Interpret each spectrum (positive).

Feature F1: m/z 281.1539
strong (>30%): 263.143 [C19H19O+ loss of H2O]
medium (5-30%): 264.147 281.154 [C19H21O2+ (precursor)]
Likely formula C19H20O2 ([M+H]+, ion C19H21O2+). RT = 1780 s

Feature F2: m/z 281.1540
strong (>30%): 263.144 [C19H19O+ loss of H2O]
medium (5-30%): 264.147 281.154 [C19H21O2+ (precursor)]
Likely formula C19H20O2 ([M+H]+, ion C19H21O2+). RT = 1775 s

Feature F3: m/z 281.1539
strong (>30%): 263.144 [C19H19O+ loss of H2O]
medium (5-30%): 264.147 281.154 [C19H21O2+ (precursor)]
Likely formula C19H20O2 ([M+H]+, ion C19H21O2+). RT = 1770 s

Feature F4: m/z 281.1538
strong (>30%): 263.144 [C19H19O+ loss of H2O]
medium (5-30%): 264.147 281.154 [C19H21O2+ (precursor)]
Likely formula C19H20O2 ([M+H]+, ion C19H21O2+). RT = 1780 s

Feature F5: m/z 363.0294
strong (>30%): 181.020 196.043 [C9H10NO2S+ loss of C7H5NS2]
medium (5-30%): 118.066 [C8H8N+] 147.044 [C9H7O2+] 180.012 [C8H6NO2S+ loss of C8H9NS2]
weak (<5%): 152.054 [C8H10NS+] 197.046
Likely formula C16H14N2O2S3 ([M+H]+, ion C16H15N2O2S3+). Likely class: Benzothiazoles. RT = 1756 s.
Chance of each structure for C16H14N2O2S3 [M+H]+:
CN(C)c1cc(C(=O)O)ccc1SSc1nc2ccccc2s1 (in silico): 0.09
CN(C)c1ccc(C(=O)O)cc1SSc1nc2ccccc2s1 (in silico): 0.08
something else: 0.83

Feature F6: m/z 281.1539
strong (>30%): 263.144 [C19H19O+ loss of H2O]
medium (5-30%): 264.147 281.154 [C19H21O2+ (precursor)]
Likely formula C19H20O2 ([M+H]+, ion C19H21O2+). RT = 1770 s

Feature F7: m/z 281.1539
strong (>30%): 263.144 [C19H19O+ loss of H2O]
medium (5-30%): 264.147 281.154 [C19H21O2+ (precursor)]
Likely formula C19H20O2 ([M+H]+, ion C19H21O2+). RT = 1779 s

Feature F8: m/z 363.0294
strong (>30%): 181.020 196.043 [C9H10NO2S+ loss of C7H5NS2]
medium (5-30%): 118.066 [C8H8N+] 147.044 [C9H7O2+] 152.053 [C8H10NS+] 180.012 [C8H6NO2S+ loss of C8H9NS2]
weak (<5%): 197.047
Likely formula C16H14N2O2S3 ([M+H]+, ion C16H15N2O2S3+). Likely class: Benzothiazoles. RT = 1754 s.
Chance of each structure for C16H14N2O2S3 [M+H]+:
CN(C)c1cc(C(=O)O)ccc1SSc1nc2ccccc2s1 (in silico): 0.09
CN(C)c1ccc(C(=O)O)cc1SSc1nc2ccccc2s1 (in silico): 0.08
something else: 0.83

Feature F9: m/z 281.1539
strong (>30%): 263.144 [C19H19O+ loss of H2O]
medium (5-30%): 264.147 281.154 [C19H21O2+ (precursor)]
Likely formula C19H20O2 ([M+H]+, ion C19H21O2+). RT = 1772 s

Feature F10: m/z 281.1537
strong (>30%): 263.144 [C19H19O+ loss of H2O]
medium (5-30%): 264.147 281.154 [C19H21O2+ (precursor)]
Likely formula C19H20O2 ([M+H]+, ion C19H21O2+). RT = 1774 s

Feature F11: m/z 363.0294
strong (>30%): 181.020 196.043 [C9H10NO2S+ loss of C7H5NS2]
medium (5-30%): 118.066 [C8H8N+] 147.044 [C9H7O2+] 180.012 [C8H6NO2S+ loss of C8H9NS2]
weak (<5%): 152.053 [C8H10NS+] 197.046
Likely formula C16H14N2O2S3 ([M+H]+, ion C16H15N2O2S3+). Likely class: Benzothiazoles. RT = 1755 s.
Chance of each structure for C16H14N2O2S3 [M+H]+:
CN(C)c1cc(C(=O)O)ccc1SSc1nc2ccccc2s1 (in silico): 0.09
CN(C)c1ccc(C(=O)O)cc1SSc1nc2ccccc2s1 (in silico): 0.08
something else: 0.83

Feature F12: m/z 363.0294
strong (>30%): 181.020 196.043 [C9H10NO2S+ loss of C7H5NS2]
medium (5-30%): 118.066 [C8H8N+] 147.044 [C9H7O2+] 152.053 [C8H10NS+] 180.012 [C8H6NO2S+ loss of C8H9NS2]
weak (<5%): 197.047
Likely formula C16H14N2O2S3 ([M+H]+, ion C16H15N2O2S3+). Likely class: Benzothiazoles. RT = 1754 s.
Chance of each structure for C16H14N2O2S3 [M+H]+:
CN(C)c1cc(C(=O)O)ccc1SSc1nc2ccccc2s1 (in silico): 0.09
CN(C)c1ccc(C(=O)O)cc1SSc1nc2ccccc2s1 (in silico): 0.08
something else: 0.83

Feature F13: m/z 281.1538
strong (>30%): 263.144 [C19H19O+ loss of H2O]
medium (5-30%): 264.147 281.154 [C19H21O2+ (precursor)]
Likely formula C19H20O2 ([M+H]+, ion C19H21O2+). RT = 1766 s

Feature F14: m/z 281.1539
strong (>30%): 263.144 [C19H19O+ loss of H2O]
medium (5-30%): 264.147 281.154 [C19H21O2+ (precursor)]
Likely formula C19H20O2 ([M+H]+, ion C19H21O2+). RT = 1767 s

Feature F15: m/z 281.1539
strong (>30%): 263.144 [C19H19O+ loss of H2O]
medium (5-30%): 264.147 281.154 [C19H21O2+ (precursor)]
Likely formula C19H20O2 ([M+H]+, ion C19H21O2+). RT = 1771 s

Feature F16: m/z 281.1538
strong (>30%): 263.144 [C19H19O+ loss of H2O]
medium (5-30%): 264.147 281.154 [C19H21O2+ (precursor)]
Likely formula C19H20O2 ([M+H]+, ion C19H21O2+). RT = 1778 s

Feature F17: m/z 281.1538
strong (>30%): 263.144 [C19H19O+ loss of H2O]
medium (5-30%): 264.147 281.154 [C19H21O2+ (precursor)]
Likely formula C19H20O2 ([M+H]+, ion C19H21O2+). RT = 1768 s

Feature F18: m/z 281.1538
strong (>30%): 263.144 [C19H19O+ loss of H2O]
medium (5-30%): 264.147 281.154 [C19H21O2+ (precursor)]
Likely formula C19H20O2 ([M+H]+, ion C19H21O2+). RT = 1774 s

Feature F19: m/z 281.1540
strong (>30%): 263.144 [C19H19O+ loss of H2O]
medium (5-30%): 264.147 281.154 [C19H21O2+ (precursor)]
Likely formula C19H20O2 ([M+H]+, ion C19H21O2+). RT = 1773 s

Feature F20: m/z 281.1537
strong (>30%): 263.144 [C19H19O+ loss of H2O]
medium (5-30%): 264.147 281.154 [C19H21O2+ (precursor)]
Likely formula C19H20O2 ([M+H]+, ion C19H21O2+). RT = 1776 s

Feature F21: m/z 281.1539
strong (>30%): 263.144 [C19H19O+ loss of H2O]
medium (5-30%): 264.147 281.154 [C19H21O2+ (precursor)]
Likely formula C19H20O2 ([M+H]+, ion C19H21O2+). RT = 1776 s

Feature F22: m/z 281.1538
strong (>30%): 263.144 [C19H19O+ loss of H2O]
medium (5-30%): 264.147 281.154 [C19H21O2+ (precursor)]
Likely formula C19H20O2 ([M+H]+, ion C19H21O2+). RT = 1769 s

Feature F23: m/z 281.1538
strong (>30%): 263.144 [C19H19O+ loss of H2O]
medium (5-30%): 264.147 281.154 [C19H21O2+ (precursor)]
Likely formula C19H20O2 ([M+H]+, ion C19H21O2+). RT = 1777 s

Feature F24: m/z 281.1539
strong (>30%): 263.144 [C19H19O+ loss of H2O]
medium (5-30%): 264.147 281.154 [C19H21O2+ (precursor)]
Likely formula C19H20O2 ([M+H]+, ion C19H21O2+). RT = 1778 s

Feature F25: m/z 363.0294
strong (>30%): 181.020 196.043 [C9H10NO2S+ loss of C7H5NS2]
medium (5-30%): 118.066 [C8H8N+] 147.044 [C9H7O2+] 152.053 [C8H10NS+] 180.012 [C8H6NO2S+ loss of C8H9NS2] 197.046
weak (<5%): 162.055 [C9H8NO2+]
Likely formula C16H14N2O2S3 ([M+H]+, ion C16H15N2O2S3+). Likely class: Benzothiazoles. RT = 1758 s.
Chance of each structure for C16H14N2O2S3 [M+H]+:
CN(C)c1cc(C(=O)O)ccc1SSc1nc2ccccc2s1 (in silico): 0.09
CN(C)c1ccc(C(=O)O)cc1SSc1nc2ccccc2s1 (in silico): 0.08
something else: 0.83

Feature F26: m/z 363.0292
strong (>30%): 181.020 196.043 [C9H10NO2S+ loss of C7H5NS2]
medium (5-30%): 118.066 [C8H8N+] 147.044 [C9H7O2+] 152.053 [C8H10NS+] 180.012 [C8H6NO2S+ loss of C8H9NS2]
weak (<5%): 197.046
Likely formula C16H14N2O2S3 ([M+H]+, ion C16H15N2O2S3+). Likely class: Benzothiazoles. RT = 1753 s.
Chance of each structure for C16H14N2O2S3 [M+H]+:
CN(C)c1cc(C(=O)O)ccc1SSc1nc2ccccc2s1 (in silico): 0.09
CN(C)c1ccc(C(=O)O)cc1SSc1nc2ccccc2s1 (in silico): 0.08
something else: 0.83

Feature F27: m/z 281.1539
strong (>30%): 263.144 [C19H19O+ loss of H2O]
medium (5-30%): 264.147 281.154 [C19H21O2+ (precursor)]
Likely formula C19H20O2 ([M+H]+, ion C19H21O2+). RT = 1772 s

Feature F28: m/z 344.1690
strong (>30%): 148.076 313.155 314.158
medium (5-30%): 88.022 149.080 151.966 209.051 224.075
Unknown. RT = 1779 s

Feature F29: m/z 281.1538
strong (>30%): 263.144 [C19H19O+ loss of H2O]
medium (5-30%): 264.147 281.154 [C19H21O2+ (precursor)]
Likely formula C19H20O2 ([M+H]+, ion C19H21O2+). RT = 1768 s

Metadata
Source given for the study: environmental samples
Sample metadata: method: hydroxyl derivatization
Dataset: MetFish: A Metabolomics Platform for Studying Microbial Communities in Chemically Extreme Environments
